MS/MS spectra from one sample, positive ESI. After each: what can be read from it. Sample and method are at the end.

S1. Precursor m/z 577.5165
**Major** 95.0853 [C7H11+], 97.1009 [C7H13+], 109.1011 [C8H13+], 121.1011 [C9H13+], 123.1168 [C9H15+], 135.1169 [C10H15+], 239.2371 [C16H31O+], 265.2527 [C18H33O+], 577.5178 [C37H69O4+ precursor]
**Minor** 149.1325 [C11H17+]
ID: Composition C37H69O4+; not identified further. Likely class: Glycerolipids. RT = 1653 s

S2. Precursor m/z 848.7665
**Major** 95.0851 [C7H11+], 109.1009 [C8H13+], 239.2365 [C16H31O+], 549.4868 [C35H65O4+], 551.5028 [C35H67O4+], 575.5028 [C37H67O4+]
**Minor** 123.1166 [C9H15+], 263.2361 [C18H31O+], 577.5182 [C37H69O4+], 603.5330 [C39H71O4+]
ID: triacylglycerol; TG 50:2; C53H98O6; [M+NH4]+. RT = 1655 s

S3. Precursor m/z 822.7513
**Major** 95.0851 [C7H11+], 109.1009 [C8H13+], 239.2364 [C16H31O+], 265.2521 [C18H33O+], 521.4559 [C33H61O4+], 523.4713 [C33H63O4+], 549.4869 [C35H65O4+], 551.5031 [C35H67O4+], 577.5181 [C37H69O4+]
**Minor** 211.2054 [C14H27O+]
ID: triacylglycerol; TG 48:1; C51H96O6; [M+NH4]+. RT = 1655 s

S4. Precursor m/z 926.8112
**Major** 95.0852 [C7H11+], 109.1010 [C8H13+], 121.1010 [C9H13+], 135.1168 [C10H15+], 265.2524 [C18H33O+], 599.5026 [C39H67O4+], 601.5181 [C39H69O4+], 603.5341 [C39H71O4+], 627.5337 [C41H71O4+], 629.5501 [C41H73O4+]
ID: triacylglycerol; TG 56:5; C59H104O6; [M+NH4]+. RT = 1657 s

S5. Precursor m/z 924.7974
**Major** 577.5547 [C38H73O3+], 603.5839 [C44H75+], 605.5841 [C40H77O3+], 623.5469, 625.5308, 651.5910 [C41H79O5+], 907.8681
**Minor** 313.2722 [C19H37O3+], 627.6003, 889.8071
ID: Ion formula probably C59H106NO6+. RT = 1658 s

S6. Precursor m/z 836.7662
**Major** 95.0851 [C7H11+], 109.1009 [C8H13+], 265.2520 [C18H33O+], 537.4871 [C34H65O4+], 549.4871 [C35H65O4+], 563.5029 [C36H67O4+], 577.5179 [C37H69O4+], 591.5348 [C38H71O4+]
**Minor** 123.1166 [C9H15+], 239.2369 [C16H31O+]
ID: Level 3: TG 49:1 | C52H98O6 | [M+NH4]+. Sum composition; the individual chains are not resolved. RT = 1660 s

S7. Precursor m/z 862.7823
**Major** 95.0852 [C7H11+], 109.1008 [C8H13+], 123.1166 [C9H15+], 265.2525 [C18H33O+], 563.5029 [C36H67O4+], 565.5175 [C36H69O4+], 575.5029 [C37H67O4+], 577.5175 [C37H69O4+], 589.5184 [C38H69O4+], 603.5341 [C39H71O4+]
ID: triacylglycerol; TG 51:2; C54H100O6; [M+NH4]+. RT = 1661 s

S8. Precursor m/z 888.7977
**Major** 95.0851 [C7H11+], 109.1009 [C8H13+], 135.1167 [C10H15+], 265.2523 [C18H33O+], 589.5189 [C38H69O4+], 591.5344 [C38H71O4+], 601.5181 [C39H69O4+], 603.5333 [C39H71O4+]
**Minor** 97.1008 [C7H13+], 263.2368 [C18H31O+]
ID: Lipid: TG 53:3 (C56H102O6, [M+NH4]+). RT = 1661 s

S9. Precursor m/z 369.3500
**Major** 109.1011 [C8H13+], 135.1169 [C10H15+], 147.1170 [C11H15+], 161.1325 [C12H17+], 369.3518 [C27H45+ precursor]
**Minor** 95.0853 [C7H11+], 175.1482 [C13H19+], 215.1796 [C16H23+], 243.2108 [C18H27+], 259.2422 [C19H31+]
ID: Composition C27H45+; not identified further. Likely class: Steroids and steroid derivatives. RT = 1662 s

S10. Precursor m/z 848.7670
**Major** 95.0852 [C7H11+], 109.1009 [C8H13+], 239.2366 [C16H31O+], 549.4872 [C35H65O4+], 551.5029 [C35H67O4+], 575.5028 [C37H67O4+], 577.5176 [C37H69O4+]
**Minor** 123.1167 [C9H15+], 313.2736 [C19H37O3+], 603.5336 [C39H71O4+]
ID: [M+NH4]+ of TG 50:2, C53H98O6 (rule-based lipid annotation). RT = 1663 s

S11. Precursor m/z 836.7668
**Major** 95.0852 [C7H11+], 109.1008 [C8H13+], 239.2372 [C16H31O+], 537.4872 [C34H65O4+], 549.4883 [C35H65O4+], 551.4998, 563.5028 [C36H67O4+], 577.5188 [C37H69O4+], 591.5330 [C38H71O4+]
**Minor** 265.2523 [C18H33O+]
ID: triacylglycerol; TG 49:1; C52H98O6; [M+NH4]+. RT = 1668 s

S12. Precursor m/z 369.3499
**Major** 135.1168 [C10H15+], 147.1168 [C11H15+], 161.1324 [C12H17+], 369.3515 [C27H45+ precursor]
**Minor** 109.1010 [C8H13+], 149.1324 [C11H17+], 175.1480 [C13H19+], 215.1794 [C16H23+], 243.2105 [C18H27+], 259.2420 [C19H31+]
ID: Composition C27H45+; not identified further. Likely class: Steroids and steroid derivatives. RT = 1669 s

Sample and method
Species: Homo sapiens
Study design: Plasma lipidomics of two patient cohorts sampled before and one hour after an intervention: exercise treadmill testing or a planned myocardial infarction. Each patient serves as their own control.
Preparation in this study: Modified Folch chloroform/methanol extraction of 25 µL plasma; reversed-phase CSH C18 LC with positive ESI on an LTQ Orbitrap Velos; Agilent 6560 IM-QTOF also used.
Sample metadata: method: LC-MS positive mode, Orbitrap Velos, CSH column; extract: modified Folch chloroform/methanol; material: plasma
Title: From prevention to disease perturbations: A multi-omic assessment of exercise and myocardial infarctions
